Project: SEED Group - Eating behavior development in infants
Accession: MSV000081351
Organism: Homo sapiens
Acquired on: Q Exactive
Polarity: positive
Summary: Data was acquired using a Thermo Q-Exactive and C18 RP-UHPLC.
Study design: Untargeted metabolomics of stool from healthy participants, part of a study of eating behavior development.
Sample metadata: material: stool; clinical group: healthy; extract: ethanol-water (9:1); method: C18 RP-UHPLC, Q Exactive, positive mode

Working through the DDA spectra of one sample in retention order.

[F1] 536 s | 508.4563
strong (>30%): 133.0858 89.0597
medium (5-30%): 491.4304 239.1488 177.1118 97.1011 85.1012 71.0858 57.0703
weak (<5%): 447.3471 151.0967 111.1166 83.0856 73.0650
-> C28H62NO6+; most likely C28H58O6 as [M+NH4]+. No structure assigned. Estimated probability 0.93.
Peak formulas, by exact mass: 491.4304 = C28H59O6+ (NH3 lost) | 239.1488 = C10H23O6+ | 97.1011 = C7H13+ | 85.1012 = C6H13+ | 73.0650 = C4H9O+ | 71.0858 = C5H11+ | 57.0703 = C4H9+
Ranked candidates for C28H58O6 [M+NH4]+: 2-[2-[2-[2-(2-octadecoxyethoxy)ethoxy]ethoxy]ethoxy]ethanol, CCCCCCCCCCCCCCCCCCOCCOCCOCCOCCOCCO (49%) | something else (51%)

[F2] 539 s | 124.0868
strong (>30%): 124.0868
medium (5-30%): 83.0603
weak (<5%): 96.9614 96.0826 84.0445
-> The ion is C6H10N3+. Estimated probability 0.99.
Peak formulas, by exact mass: 124.0868 = C6H10N3+ (precursor) | 83.0603 = C4H7N2+ (C2H3N lost)

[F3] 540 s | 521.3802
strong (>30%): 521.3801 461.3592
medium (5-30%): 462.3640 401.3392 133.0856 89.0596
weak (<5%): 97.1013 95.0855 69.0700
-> C29H54NaO6+; most likely C29H54O6 as [M+Na]+. No structure assigned. Estimated probability 0.99.
Peak formulas, by exact mass: 521.3801 = C29H54NaO6+ (precursor) | 461.3592 = C27H50NaO4+ (C2H4O2 lost) | 401.3392 = C25H46NaO2+ | 97.1013 = C7H13+ | 95.0855 = C7H11+ | 69.0700 = C5H9+

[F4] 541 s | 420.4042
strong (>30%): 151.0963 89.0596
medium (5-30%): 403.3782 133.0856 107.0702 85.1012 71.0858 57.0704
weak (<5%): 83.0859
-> C24H54NO4+; most likely C24H50O4 as [M+NH4]+. No structure assigned. Class: Organooxygen compounds. Estimated probability 0.99.
Peak formulas, by exact mass: 403.3782 = C24H51O4+ (NH3 lost) | 151.0963 = C6H15O4+ | 107.0702 = C4H11O3+ | 85.1012 = C6H13+ | 71.0858 = C5H11+ | 57.0704 = C4H9+
Ranked candidates for C24H50O4 [M+NH4]+: 2-[2-(2-octadecoxyethoxy)ethoxy]ethanol, CCCCCCCCCCCCCCCCCCOCCOCCOCCO (46%) | CC(C)CCCCCCCCCCCCCCCOCCOCCOCCO (in silico) (6%) | something else (48%)

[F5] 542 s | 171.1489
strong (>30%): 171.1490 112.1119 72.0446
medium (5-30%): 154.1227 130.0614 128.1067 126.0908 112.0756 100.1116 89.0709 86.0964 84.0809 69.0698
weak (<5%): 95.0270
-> C9H19N2O+; most likely C9H18N2O as [M+H]+. No structure assigned. Estimated probability 0.83.
Peak formulas, by exact mass: 171.1490 = C9H19N2O+ (precursor) | 154.1227 = C9H16NO+ (NH3 lost) | 128.1067 = C7H14NO+ (C2H5N lost) | 126.0908 = C7H12NO+ (C2H7N lost) | 112.1119 = C7H14N+ (C2H5NO lost) | 112.0756 = C6H10NO+ (C3H9N lost) | 100.1116 = C6H14N+ (C3H5NO lost) | 89.0709 = C3H9N2O+ (C6H10 lost) | 86.0964 = C5H12N+ (C4H7NO lost) | 84.0809 = C5H10N+ (C4H9NO lost) | 72.0446 = C3H6NO+ (C6H13N lost) | 69.0698 = C5H9+

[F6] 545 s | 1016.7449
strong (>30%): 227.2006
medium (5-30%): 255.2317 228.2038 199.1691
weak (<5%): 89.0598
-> Unknown.

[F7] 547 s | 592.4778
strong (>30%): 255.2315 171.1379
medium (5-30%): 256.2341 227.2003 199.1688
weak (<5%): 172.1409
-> C32H66NO8+; most likely C32H62O8 as [M+NH4]+. No structure assigned. Estimated probability 0.95.
Peak formulas, by exact mass: 255.2315 = C16H31O2+ | 227.2003 = C14H27O2+ | 199.1688 = C12H23O2+ | 171.1379 = C10H19O2+
Ranked candidates for C32H62O8 [M+NH4]+: CCCCCCCCCCCCCC(=O)OCCOCCOCCOCCOCCOC(=O)CCCCCCC (in silico) (20%) | CCCCCCCCCCCC(=O)OCCOCCOCCOCCOCCOC(=O)CCCCCCCCC (4%) | something else (76%)

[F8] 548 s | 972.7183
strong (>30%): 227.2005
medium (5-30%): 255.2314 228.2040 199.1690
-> C50H102NO16+; most likely C50H98O16 as [M+NH4]+. No structure assigned. Estimated probability 0.94.
Peak formulas, by exact mass: 255.2314 = C16H31O2+ | 227.2005 = C14H27O2+ | 199.1690 = C12H23O2+
Ranked candidates for C50H98O16 [M+NH4]+: CCCCCCCCCCCC(=O)OCCOCCOCCOCCOCCOCCOCCOCCOCCOCCOCCOCCOCCOC(=O)CCCCCCCCCCC (30%) | CCCCCCCCCCCCCC(=O)OCCOCCOCCOCCOCCOCCOCCOCCOCCOCCOCCOCCOCCOC(=O)CCCCCCCCC (in silico) (8%) | something else (62%)

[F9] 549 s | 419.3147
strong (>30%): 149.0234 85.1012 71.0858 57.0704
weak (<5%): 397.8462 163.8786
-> Ion C26H43O4+; neutral C26H42O4, RDBE 6; structure open.
Peak formulas, by exact mass: 149.0234 = C8H5O3+ | 85.1012 = C6H13+ | 71.0858 = C5H11+ | 57.0704 = C4H9+

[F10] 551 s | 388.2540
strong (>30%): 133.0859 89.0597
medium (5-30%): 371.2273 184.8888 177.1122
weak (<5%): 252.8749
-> Best structure, with high confidence: Octaethylene glycol, OCCOCCOCCOCCOCCOCCOCCOCCO (C16H34O9, [M+NH4]+). Class: Organooxygen compounds. Estimated probability 0.91.
Peak formulas, by exact mass: 371.2273 = C16H35O9+ (NH3 lost) | 177.1122 = C8H17O4+ | 89.0597 = C4H9O2+
Ranked candidates for C16H34O9 [M+NH4]+: Octaethylene glycol, OCCOCCOCCOCCOCCOCCOCCOCCO (91%) | something else (9%)
